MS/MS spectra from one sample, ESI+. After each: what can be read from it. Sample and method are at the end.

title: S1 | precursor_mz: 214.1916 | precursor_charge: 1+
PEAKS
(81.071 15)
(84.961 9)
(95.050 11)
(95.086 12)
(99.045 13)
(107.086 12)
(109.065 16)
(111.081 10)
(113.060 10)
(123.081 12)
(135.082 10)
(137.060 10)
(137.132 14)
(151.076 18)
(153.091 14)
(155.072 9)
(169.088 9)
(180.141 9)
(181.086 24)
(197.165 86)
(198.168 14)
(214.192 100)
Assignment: Ion C11H24N3O+, likely [M+H]+ of C11H23N3O; structure open. Estimated probability 0.91. It comes off at 1.3 min.
Ranked candidates for C11H23N3O [M+H]+: 0.23 (5-amino-1,3,3-trimethylcyclohexyl)methylurea, CC1(C)CC(N)CC(C)(CNC(N)=O)C1; 0.04 [3-(aminomethyl)-3,5,5-trimethylcyclohexyl]urea, CC1(C)CC(NC(N)=O)CC(C)(CN)C1; 0.73 other
Fragment ions: 214.192 = C11H24N3O+ (precursor); 197.165 = C11H21N2O+ (NH3 lost); 137.132 = C10H17+ (CH7N3O lost); 111.081 = C7H11O+; 109.065 = C7H9O+; 107.086 = C8H11+; 95.086 = C7H11+; 95.050 = C6H7O+; 81.071 = C6H9+

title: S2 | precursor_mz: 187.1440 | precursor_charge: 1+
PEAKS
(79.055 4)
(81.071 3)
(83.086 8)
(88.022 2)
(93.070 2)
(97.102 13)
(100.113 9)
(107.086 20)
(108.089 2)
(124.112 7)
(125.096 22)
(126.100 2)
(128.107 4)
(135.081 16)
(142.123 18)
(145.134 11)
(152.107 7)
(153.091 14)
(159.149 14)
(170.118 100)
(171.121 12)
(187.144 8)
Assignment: The ion is C9H19N2O2+. Estimated probability 1.00. It comes off at 1.4 min.
Fragment ions: 187.144 = C9H19N2O2+ (precursor); 170.118 = C9H16NO2+ (NH3 lost); 159.149 = C8H19N2O+ (CO lost); 152.107 = C9H14NO+ (H2O + NH3 lost); 145.134 = C7H17N2O+ (C2H2O lost); 142.123 = C8H16NO+ (CH3NO lost); 125.096 = C8H13O+ (CH6N2O lost); 124.112 = C8H14N+ (CH5NO2 lost); 107.086 = C8H11+ (CH8N2O2 lost); 100.113 = C6H14N+ (C3H5NO2 lost); 97.102 = C7H13+ (C2H6N2O2 lost); 83.086 = C6H11+

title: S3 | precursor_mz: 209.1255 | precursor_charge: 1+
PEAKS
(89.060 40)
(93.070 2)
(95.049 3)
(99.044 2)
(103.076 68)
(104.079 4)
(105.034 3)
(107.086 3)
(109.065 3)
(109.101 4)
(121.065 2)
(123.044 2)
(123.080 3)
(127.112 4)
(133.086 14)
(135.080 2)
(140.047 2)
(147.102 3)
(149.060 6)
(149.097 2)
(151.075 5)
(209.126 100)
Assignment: The ion is C9H18N2NaO2+. Another ion of the same compound would help confirm this. Estimated probability 0.92. It comes off at 1.4 min.
Fragment ions: 209.126 = C9H18N2NaO2+ (precursor); 127.112 = C8H15O+ (CH3N2NaO lost); 123.080 = C8H11O+ (CH7N2NaO lost); 109.101 = C8H13+; 109.065 = C7H9O+; 103.076 = C5H11O2+

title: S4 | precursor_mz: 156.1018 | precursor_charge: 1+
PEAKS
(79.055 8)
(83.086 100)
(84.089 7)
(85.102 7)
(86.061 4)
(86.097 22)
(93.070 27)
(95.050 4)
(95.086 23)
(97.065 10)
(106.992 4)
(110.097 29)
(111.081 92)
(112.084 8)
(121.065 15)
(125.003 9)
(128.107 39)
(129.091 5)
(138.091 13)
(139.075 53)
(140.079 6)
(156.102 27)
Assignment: The ion is C8H14NO2+. Estimated probability 1.00. It comes off at 1.6 min.
Fragment ions: 156.102 = C8H14NO2+ (precursor); 139.075 = C8H11O2+ (NH3 lost); 138.091 = C8H12NO+ (H2O lost); 129.091 = C7H13O2+ (HCN lost); 128.107 = C7H14NO+ (CO lost); 121.065 = C8H9O+ (H2O + NH3 lost); 111.081 = C7H11O+ (CH3NO lost); 110.097 = C7H12N+ (CH2O2 lost); 97.065 = C6H9O+ (C2H5NO lost); 95.086 = C7H11+ (CH3NO2 lost); 95.050 = C6H7O+ (C2H7NO lost); 93.070 = C7H9+ (CH5NO2 lost); 86.097 = C5H12N+ (C3H2O2 lost); 85.102 = C6H13+ (C2HNO2 lost); 83.086 = C6H11+ (C2H3NO2 lost); 79.055 = C6H7+ (C2H7NO2 lost)

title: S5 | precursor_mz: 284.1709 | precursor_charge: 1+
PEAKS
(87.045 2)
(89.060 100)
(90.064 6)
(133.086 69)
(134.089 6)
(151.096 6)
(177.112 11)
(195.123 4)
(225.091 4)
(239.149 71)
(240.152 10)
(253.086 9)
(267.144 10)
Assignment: Ion C11H26NO7+, likely [M+NH4]+ of C11H22O7; structure open. Estimated probability 0.99. It comes off at 1.7 min.
Ranked candidates for C11H22O7 [M+NH4]+: 0.21 O=COCCOCCOCCOCCOCCO (in silico); 0.79 other
Fragment ions: 267.144 = C11H23O7+ (NH3 lost); 239.149 = C10H23O6+ (CH3NO lost); 195.123 = C8H19O5+ (C3H7NO2 lost); 177.112 = C8H17O4+; 151.096 = C6H15O4+; 89.060 = C4H9O2+

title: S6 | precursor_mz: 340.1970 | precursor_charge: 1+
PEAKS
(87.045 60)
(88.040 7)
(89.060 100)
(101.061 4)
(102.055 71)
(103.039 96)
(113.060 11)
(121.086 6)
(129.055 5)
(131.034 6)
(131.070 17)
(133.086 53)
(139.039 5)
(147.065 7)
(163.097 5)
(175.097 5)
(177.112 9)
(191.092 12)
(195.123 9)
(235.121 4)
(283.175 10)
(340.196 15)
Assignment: Ion C14H30NO8+, likely [M+H]+ of C14H29NO8; structure open. Class: Carboxylic acids and derivatives. Estimated probability 0.90. It comes off at 1.8 min.
Ranked candidates for C14H29NO8 [M+H]+: 0.30 NC(=O)COCCOCCOCCOCCOCCOCCO; 0.18 CNC(=O)OCCOCCOCCOCCOCCOCCO; 0.17 NCC(=O)OCCOCCOCCOCCOCCOCCO; 0.35 other
Fragment ions: 340.196 = C14H30NO8+ (precursor); 283.175 = C12H27O7+ (C2H3NO lost); 195.123 = C8H19O5+; 191.092 = C8H15O5+; 177.112 = C8H17O4+; 175.097 = C8H15O4+; 163.097 = C7H15O4+; 147.065 = C6H11O4+; 139.039 = C7H7O3+; 131.070 = C6H11O3+; 131.034 = C5H7O4+; 129.055 = C6H9O3+; 121.086 = C5H13O3+; 113.060 = C6H9O2+; 103.039 = C4H7O3+; 102.055 = C4H8NO2+; 89.060 = C4H9O2+; 88.040 = C3H6NO2+; 87.045 = C4H7O2+

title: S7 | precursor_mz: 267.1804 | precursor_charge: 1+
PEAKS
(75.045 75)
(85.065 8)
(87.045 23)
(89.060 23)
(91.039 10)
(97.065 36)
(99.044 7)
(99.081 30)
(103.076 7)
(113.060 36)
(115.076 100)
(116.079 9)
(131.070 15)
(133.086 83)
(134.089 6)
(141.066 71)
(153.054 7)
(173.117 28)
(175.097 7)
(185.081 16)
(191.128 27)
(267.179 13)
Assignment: Ion C12H27O6+, likely [M+H]+ of C12H26O6; structure open. Estimated probability 0.95. It comes off at 1.9 min.
Ranked candidates for C12H26O6 [M+H]+: 0.17 1-[2,3-bis(2-hydroxypropoxy)propoxy]propan-2-ol, CC(O)COCC(COCC(C)O)OCC(C)O; 0.07 CC(O)COCC(O)COCC(C)OCC(C)O (in silico); 0.04 3-[2,3-bis(3-hydroxypropoxy)propoxy]propan-1-ol, OCCCOCC(COCCCO)OCCCO; 0.04 2-[2,3-bis(2-hydroxypropoxy)propoxy]propan-1-ol, CC(O)COCC(COC(C)CO)OCC(C)O; 0.68 other
Fragment ions: 267.179 = C12H27O6+ (precursor); 191.128 = C9H19O4+ (C3H8O2 lost); 173.117 = C9H17O3+ (C3H10O3 lost); 131.070 = C6H11O3+; 115.076 = C6H11O2+; 113.060 = C6H9O2+; 103.076 = C5H11O2+; 99.081 = C6H11O+; 99.044 = C5H7O2+; 97.065 = C6H9O+; 91.039 = C3H7O3+; 89.060 = C4H9O2+; 87.045 = C4H7O2+; 85.065 = C5H9O+; 75.045 = C3H7O2+

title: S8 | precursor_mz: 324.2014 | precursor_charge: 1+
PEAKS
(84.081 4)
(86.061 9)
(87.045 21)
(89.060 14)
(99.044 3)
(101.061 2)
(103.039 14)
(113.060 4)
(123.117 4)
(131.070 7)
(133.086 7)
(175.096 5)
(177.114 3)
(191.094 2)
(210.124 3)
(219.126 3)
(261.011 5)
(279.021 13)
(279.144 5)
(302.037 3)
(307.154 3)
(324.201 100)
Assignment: The ion is C14H30NO7+. Another ion of the same compound would help confirm this. Estimated probability 0.94. It comes off at 1.9 min.
Fragment ions: 324.201 = C14H30NO7+ (precursor); 279.144 = C12H23O7+ (C2H7N lost); 219.126 = C13H17NO2+•; 191.094 = C11H13NO2+•; 177.114 = C11H15NO+•; 175.096 = C8H15O4+; 131.070 = C6H11O3+; 123.117 = C9H15+; 113.060 = C6H9O2+; 103.039 = C4H7O3+; 99.044 = C5H7O2+; 89.060 = C4H9O2+; 87.045 = C4H7O2+; 86.061 = C4H8NO+; 84.081 = C5H10N+

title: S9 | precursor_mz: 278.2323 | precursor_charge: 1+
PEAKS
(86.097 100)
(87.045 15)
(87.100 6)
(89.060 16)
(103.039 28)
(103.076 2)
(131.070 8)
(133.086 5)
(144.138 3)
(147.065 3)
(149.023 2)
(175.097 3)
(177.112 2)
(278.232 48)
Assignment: Ion formula probably C14H32NO4+. Estimated probability 0.68. It comes off at 2.0 min.
Fragment ions: 278.232 = C14H32NO4+ (precursor); 131.070 = C6H11O3+; 103.039 = C4H7O3+; 87.045 = C4H7O2+; 86.097 = C5H12N+

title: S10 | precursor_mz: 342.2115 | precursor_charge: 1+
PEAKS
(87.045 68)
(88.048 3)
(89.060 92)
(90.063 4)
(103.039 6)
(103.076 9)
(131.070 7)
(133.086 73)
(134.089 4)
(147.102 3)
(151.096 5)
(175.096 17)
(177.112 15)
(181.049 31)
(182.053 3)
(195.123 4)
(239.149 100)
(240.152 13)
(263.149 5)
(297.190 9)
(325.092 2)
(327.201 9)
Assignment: Ion C14H32NO8+, likely [M+NH4]+ of C14H28O8; structure open. Estimated probability 0.96. It comes off at 2.1 min.
Fragment ions: 297.190 = C13H29O7+ (CH3NO lost); 263.149 = C12H23O6+ (C2H9NO2 lost); 239.149 = C10H23O6+; 195.123 = C8H19O5+; 181.049 = C9H9O4+; 177.112 = C8H17O4+; 175.096 = C8H15O4+; 151.096 = C6H15O4+; 131.070 = C6H11O3+; 103.076 = C5H11O2+; 103.039 = C4H7O3+; 89.060 = C4H9O2+; 87.045 = C4H7O2+

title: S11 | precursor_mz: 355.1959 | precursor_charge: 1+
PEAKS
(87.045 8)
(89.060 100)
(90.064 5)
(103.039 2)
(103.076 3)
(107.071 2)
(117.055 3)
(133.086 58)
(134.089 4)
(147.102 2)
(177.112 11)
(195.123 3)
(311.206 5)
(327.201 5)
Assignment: Ion C15H31O9+, likely [M+H]+ of C15H30O9; structure open. Class: Carboxylic acids and derivatives. Estimated probability 0.92. It comes off at 2.2 min.
Ranked candidates for C15H30O9 [M+H]+: 0.22 O=COCCOCCOCCOCCOCCOCCOCCO (in silico); 0.78 other
Fragment ions: 327.201 = C14H31O8+ (CO lost); 311.206 = C14H31O7+ (CO2 lost); 177.112 = C8H17O4+; 89.060 = C4H9O2+; 87.045 = C4H7O2+

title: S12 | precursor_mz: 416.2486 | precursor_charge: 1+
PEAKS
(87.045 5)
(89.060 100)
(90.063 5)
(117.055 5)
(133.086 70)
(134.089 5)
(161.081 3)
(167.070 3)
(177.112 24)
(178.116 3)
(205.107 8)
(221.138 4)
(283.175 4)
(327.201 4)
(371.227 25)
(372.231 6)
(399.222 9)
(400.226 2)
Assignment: Ion C17H38NO10+, likely [M+NH4]+ of C17H34O10; structure open. Estimated probability 0.92. It comes off at 2.3 min.
Ranked candidates for C17H34O10 [M+NH4]+: 0.20 O=COCCOCCOCCOCCOCCOCCOCCOCCO (in silico); 0.80 other
Fragment ions: 399.222 = C17H35O10+ (NH3 lost); 371.227 = C16H35O9+ (CH3NO lost); 205.107 = C9H17O5+; 177.112 = C8H17O4+; 117.055 = C5H9O3+; 89.060 = C4H9O2+; 87.045 = C4H7O2+

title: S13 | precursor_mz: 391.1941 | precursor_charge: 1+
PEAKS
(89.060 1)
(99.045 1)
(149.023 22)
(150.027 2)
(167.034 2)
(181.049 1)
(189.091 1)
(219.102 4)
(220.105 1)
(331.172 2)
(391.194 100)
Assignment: Ion C16H32NaO9+, likely [M+Na]+ of C16H32O9; structure open. Another ion of the same compound would help confirm this. Estimated probability 0.93. It comes off at 2.4 min.
Fragment ions: 391.194 = C16H32NaO9+ (precursor); 331.172 = C14H28NaO7+ (C2H4O2 lost); 219.102 = C13H15O3+; 167.034 = C8H7O4+; 149.023 = C8H5O3+

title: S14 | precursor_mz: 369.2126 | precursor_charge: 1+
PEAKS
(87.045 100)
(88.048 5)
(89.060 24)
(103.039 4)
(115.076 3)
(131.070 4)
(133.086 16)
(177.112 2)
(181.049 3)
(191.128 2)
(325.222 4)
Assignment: Ion C16H33O9+, likely [M+H]+ of C16H32O9; structure open. Estimated probability 0.98. It comes off at 2.4 min.
Ranked candidates for C16H32O9 [M+H]+: 0.13 CC(=O)OCCOCCOCCOCCOCCOCCOCCO (in silico); 0.03 OCCOCCOCCOC=COCCOCCOCCOCCO (in silico); 0.84 other
Fragment ions: 103.039 = C4H7O3+; 89.060 = C4H9O2+; 87.045 = C4H7O2+

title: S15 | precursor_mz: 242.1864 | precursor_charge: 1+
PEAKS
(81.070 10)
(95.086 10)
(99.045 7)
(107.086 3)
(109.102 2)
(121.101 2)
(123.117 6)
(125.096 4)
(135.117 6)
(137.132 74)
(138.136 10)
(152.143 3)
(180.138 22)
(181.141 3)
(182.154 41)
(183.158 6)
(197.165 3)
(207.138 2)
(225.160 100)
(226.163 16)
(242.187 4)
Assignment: Ion C12H24N3O2+, likely [M+NH4]+ of C12H20N2O2; structure open. Estimated probability 0.88. It comes off at 2.4 min.
Ranked candidates: 0.46 N-[(5-isocyanato-1,3,3-trimethylcyclohexyl)methyl]formamide, CC1(C)CC(N=C=O)CC(C)(CNC=O)C1 as [M+NH4]+; 0.05 CC1(C)CC(NC=O)CC(C)(CNC(N)=O)C1 as [M+H]+; 0.49 other
Fragment ions: 242.187 = C12H24N3O2+ (precursor); 225.160 = C12H21N2O2+ (NH3 lost); 182.154 = C11H20NO+ (CH4N2O lost); 180.138 = C11H18NO+ (CH6N2O lost); 137.132 = C10H17+; 135.117 = C10H15+; 125.096 = C8H13O+; 123.117 = C9H15+; 99.045 = C5H7O2+; 95.086 = C7H11+; 81.070 = C6H9+

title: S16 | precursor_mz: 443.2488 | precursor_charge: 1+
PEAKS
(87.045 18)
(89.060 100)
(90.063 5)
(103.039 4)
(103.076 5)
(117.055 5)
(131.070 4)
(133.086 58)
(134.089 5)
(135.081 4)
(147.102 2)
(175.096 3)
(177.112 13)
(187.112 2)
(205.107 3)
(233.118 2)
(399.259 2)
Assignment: Ion C19H39O11+, likely [M+H]+ of C19H38O11; structure open. Class: Carboxylic acids and derivatives. Estimated probability 0.96. It comes off at 2.5 min.
Ranked candidates for C19H38O11 [M+H]+: 0.17 O=C(O)CCOCCOCCOCCOCCOCCOCCOCCOCCO; 0.14 O=COCCOCCOCCOCCOCCOCCOCCOCCOCCO (in silico); 0.03 COC(=O)COCCOCCOCCOCCOCCOCCOCCOCCO; 0.66 other
Fragment ions: 177.112 = C8H17O4+; 135.081 = C9H11O+; 117.055 = C5H9O3+; 103.076 = C5H11O2+; 103.039 = C4H7O3+; 89.060 = C4H9O2+; 87.045 = C4H7O2+

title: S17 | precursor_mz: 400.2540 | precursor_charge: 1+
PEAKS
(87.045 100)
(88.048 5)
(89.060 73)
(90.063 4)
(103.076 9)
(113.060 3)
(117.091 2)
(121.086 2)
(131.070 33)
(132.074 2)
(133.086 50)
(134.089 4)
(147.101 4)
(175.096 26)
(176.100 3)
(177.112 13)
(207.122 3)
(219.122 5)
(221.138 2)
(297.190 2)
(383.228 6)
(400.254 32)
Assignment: Ion C17H38NO9+, likely [M+NH4]+ of C17H34O9; structure open. Estimated probability 0.98. It comes off at 2.5 min.
Ranked candidates for C17H34O9 [M+NH4]+: 0.30 COCCOCCOCCOCCOCCOCCOCCC(=O)OC; 0.70 other
Fragment ions: 400.254 = C17H38NO9+ (precursor); 383.228 = C17H35O9+ (NH3 lost); 219.122 = C10H19O5+; 177.112 = C8H17O4+; 175.096 = C8H15O4+; 131.070 = C6H11O3+; 103.076 = C5H11O2+; 89.060 = C4H9O2+; 87.045 = C4H7O2+

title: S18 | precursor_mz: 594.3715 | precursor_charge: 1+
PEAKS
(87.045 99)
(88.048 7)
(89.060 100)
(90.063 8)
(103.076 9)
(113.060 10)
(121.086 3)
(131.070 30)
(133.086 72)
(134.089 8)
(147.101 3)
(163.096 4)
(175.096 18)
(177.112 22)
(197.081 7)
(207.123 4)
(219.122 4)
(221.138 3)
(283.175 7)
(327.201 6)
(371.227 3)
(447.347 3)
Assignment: Ion C25H56NO14+, likely [M+NH4]+ of C25H52O14; structure open. Estimated probability 0.81. It comes off at 2.5 min.
Fragment ions: 327.201 = C14H31O8+; 283.175 = C12H27O7+; 219.122 = C10H19O5+; 197.081 = C10H13O4+; 177.112 = C8H17O4+; 175.096 = C8H15O4+; 163.096 = C7H15O4+; 131.070 = C6H11O3+; 113.060 = C6H9O2+; 103.076 = C5H11O2+; 89.060 = C4H9O2+; 87.045 = C4H7O2+

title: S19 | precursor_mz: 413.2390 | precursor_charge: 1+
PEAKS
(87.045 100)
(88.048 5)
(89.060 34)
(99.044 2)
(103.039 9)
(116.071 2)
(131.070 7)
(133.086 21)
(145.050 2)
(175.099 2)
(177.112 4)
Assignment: Ion C18H37O10+, likely [M+H]+ of C18H36O10; structure open. Estimated probability 0.95. It comes off at 2.5 min.
Ranked candidates for C18H36O10 [M+H]+: 0.15 CC(=O)OCCOCCOCCOCCOCCOCCOCCOCCO (in silico); 0.08 OCCOCCOCCOC=COCCOCCOCCOCCOCCO; 0.07 COC(=O)CCOCCOCCOCCOCCOCCOCCOCCO; 0.70 other
Fragment ions: 177.112 = C8H17O4+; 131.070 = C6H11O3+; 103.039 = C4H7O3+; 89.060 = C4H9O2+; 87.045 = C4H7O2+

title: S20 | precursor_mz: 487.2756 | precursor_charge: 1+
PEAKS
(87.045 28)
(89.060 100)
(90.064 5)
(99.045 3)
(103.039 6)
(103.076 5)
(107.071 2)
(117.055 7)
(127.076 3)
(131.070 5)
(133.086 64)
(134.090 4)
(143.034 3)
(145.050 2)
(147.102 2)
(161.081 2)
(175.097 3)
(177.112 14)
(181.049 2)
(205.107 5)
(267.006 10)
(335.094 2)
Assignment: Level 3: related to the [M+H]+ ion of undecaethylene glycol, OCCOCCOCCOCCOCCOCCOCCOCCOCCOCCOCCO, with -CH4 (-16.0313 Da). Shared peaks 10, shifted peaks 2. Likely C21H42O12, observed as [M+H]+. The link is tentative. It comes off at 2.6 min.
Fragment ions: 205.107 = C9H17O5+; 177.112 = C8H17O4+; 175.097 = C8H15O4+; 161.081 = C7H13O4+; 131.070 = C6H11O3+; 117.055 = C5H9O3+; 107.071 = C4H11O3+; 89.060 = C4H9O2+; 87.045 = C4H7O2+

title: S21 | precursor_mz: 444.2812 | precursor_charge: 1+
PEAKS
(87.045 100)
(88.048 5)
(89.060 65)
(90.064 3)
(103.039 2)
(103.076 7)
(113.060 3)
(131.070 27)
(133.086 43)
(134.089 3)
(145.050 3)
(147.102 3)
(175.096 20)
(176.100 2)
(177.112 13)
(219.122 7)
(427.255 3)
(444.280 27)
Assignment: Ion C19H42NO10+, likely [M+NH4]+ of C19H38O10; structure open. Estimated probability 0.91. It comes off at 2.6 min.
Ranked candidates for C19H38O10 [M+NH4]+: 0.14 COCCOCCOCCOCCOCCOCCOCCOCCC(=O)OC; 0.05 OCCOCCOCCOCCOCCOCCOCCOCCOCC1CO1; 0.81 other
Fragment ions: 444.280 = C19H42NO10+ (precursor); 219.122 = C10H19O5+; 177.112 = C8H17O4+; 175.096 = C8H15O4+; 131.070 = C6H11O3+; 103.076 = C5H11O2+; 89.060 = C4H9O2+; 87.045 = C4H7O2+

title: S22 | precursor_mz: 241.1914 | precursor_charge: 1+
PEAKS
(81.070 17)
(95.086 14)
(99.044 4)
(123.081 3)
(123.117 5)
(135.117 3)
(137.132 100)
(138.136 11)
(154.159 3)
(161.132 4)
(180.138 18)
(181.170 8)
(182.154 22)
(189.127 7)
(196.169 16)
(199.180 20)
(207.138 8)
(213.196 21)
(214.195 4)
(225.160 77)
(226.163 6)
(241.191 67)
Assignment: Ion formula probably C13H25N2O2+. Estimated probability 0.79. It comes off at 2.6 min.
Fragment ions: 241.191 = C13H25N2O2+ (precursor); 225.160 = C12H21N2O2+ (CH4 lost); 213.196 = C12H25N2O+ (CO lost); 199.180 = C11H23N2O+ (C2H2O lost); 196.169 = C12H22NO+ (CH3NO lost); 182.154 = C11H20NO+ (C2H5NO lost); 181.170 = C11H21N2+ (C2H4O2 lost); 180.138 = C11H18NO+ (C2H7NO lost); 137.132 = C10H17+; 123.117 = C9H15+; 99.044 = C5H7O2+; 95.086 = C7H11+; 81.070 = C6H9+

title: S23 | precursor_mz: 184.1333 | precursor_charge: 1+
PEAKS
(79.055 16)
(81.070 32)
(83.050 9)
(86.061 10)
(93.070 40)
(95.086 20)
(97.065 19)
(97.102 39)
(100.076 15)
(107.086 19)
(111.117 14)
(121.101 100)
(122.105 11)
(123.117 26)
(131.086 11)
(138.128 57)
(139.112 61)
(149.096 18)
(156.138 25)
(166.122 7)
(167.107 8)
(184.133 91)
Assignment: The ion is C10H18NO2+. Estimated probability 1.00. It comes off at 2.6 min.
Fragment ions: 184.133 = C10H18NO2+ (precursor); 167.107 = C10H15O2+ (NH3 lost); 166.122 = C10H16NO+ (H2O lost); 156.138 = C9H18NO+ (CO lost); 149.096 = C10H13O+ (H2O + NH3 lost); 139.112 = C9H15O+ (CH3NO lost); 138.128 = C9H16N+ (CH2O2 lost); 131.086 = C10H11+ (2 H2O + NH3 lost); 123.117 = C9H15+ (CH3NO2 lost); 121.101 = C9H13+ (CH5NO2 lost); 111.117 = C8H15+ (C2H3NO2 lost); 107.086 = C8H11+ (C2H7NO2 lost); 100.076 = C5H10NO+ (C5H8O lost); 97.102 = C7H13+ (C3H5NO2 lost); 97.065 = C6H9O+ (C4H9NO lost); 95.086 = C7H11+ (C3H7NO2 lost); 93.070 = C7H9+ (C3H9NO2 lost); 86.061 = C4H8NO+ (C6H10O lost); 83.050 = C5H7O+; 81.070 = C6H9+; 79.055 = C6H7+

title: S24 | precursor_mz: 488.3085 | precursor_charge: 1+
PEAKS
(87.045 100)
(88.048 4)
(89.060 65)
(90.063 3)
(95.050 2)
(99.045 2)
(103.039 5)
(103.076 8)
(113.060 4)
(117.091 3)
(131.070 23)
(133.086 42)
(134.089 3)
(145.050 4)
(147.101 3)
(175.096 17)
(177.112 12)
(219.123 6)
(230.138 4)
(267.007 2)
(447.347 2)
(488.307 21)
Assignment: Ion C21H46NO11+, likely [M+NH4]+ of C21H42O11; structure open. Estimated probability 0.96. It comes off at 2.7 min.
Ranked candidates: 0.12 OCCOCCOCCOCCOCCOCCOCCOCCOCCOCC1CO1 as [M+NH4]+; 0.09 COCCOCCOCCOCCOCCOCCOCCOCCOCCC(=O)OC as [M+NH4]+; 0.05 NCOCCOCCOCCOCCOCCOCCOCCOCCOCCOCCO as [M+H]+; 0.74 other
Fragment ions: 488.307 = C21H46NO11+ (precursor); 230.138 = C11H20NO4+; 219.123 = C10H19O5+; 177.112 = C8H17O4+; 175.096 = C8H15O4+; 145.050 = C6H9O4+; 131.070 = C6H11O3+; 113.060 = C6H9O2+; 103.076 = C5H11O2+; 103.039 = C4H7O3+; 89.060 = C4H9O2+; 87.045 = C4H7O2+

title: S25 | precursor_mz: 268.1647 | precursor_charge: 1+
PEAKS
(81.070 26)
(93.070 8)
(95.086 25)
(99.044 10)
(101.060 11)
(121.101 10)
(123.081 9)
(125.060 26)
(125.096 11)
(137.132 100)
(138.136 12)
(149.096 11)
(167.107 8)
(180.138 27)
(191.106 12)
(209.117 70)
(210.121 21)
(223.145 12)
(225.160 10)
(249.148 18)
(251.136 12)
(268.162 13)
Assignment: Precursor ion composition C13H22N3O3+; no structure assigned. It comes off at 2.7 min.
Fragment ions: 249.148 = C13H19N3O2+•; 225.160 = C12H21N2O2+ (HNCO lost); 223.145 = C12H19N2O2+ (CH3NO lost); 209.117 = C12H17O3+ (CH5N3 lost); 191.106 = C12H15O2+ (CH7N3O lost); 180.138 = C11H18NO+ (C2H4N2O2 lost); 167.107 = C10H15O2+; 149.096 = C10H13O+; 137.132 = C10H17+; 125.096 = C8H13O+; 125.060 = C7H9O2+; 123.081 = C8H11O+; 121.101 = C9H13+; 101.060 = C5H9O2+; 99.044 = C5H7O2+; 95.086 = C7H11+; 93.070 = C7H9+; 81.070 = C6H9+

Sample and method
Listed for the study as a whole: Homo sapiens, environmental samples
Acquired on: Orbitrap (Q-Exactive)
Study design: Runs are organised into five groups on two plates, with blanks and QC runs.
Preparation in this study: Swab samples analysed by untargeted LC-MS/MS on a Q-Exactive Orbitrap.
Material: swab
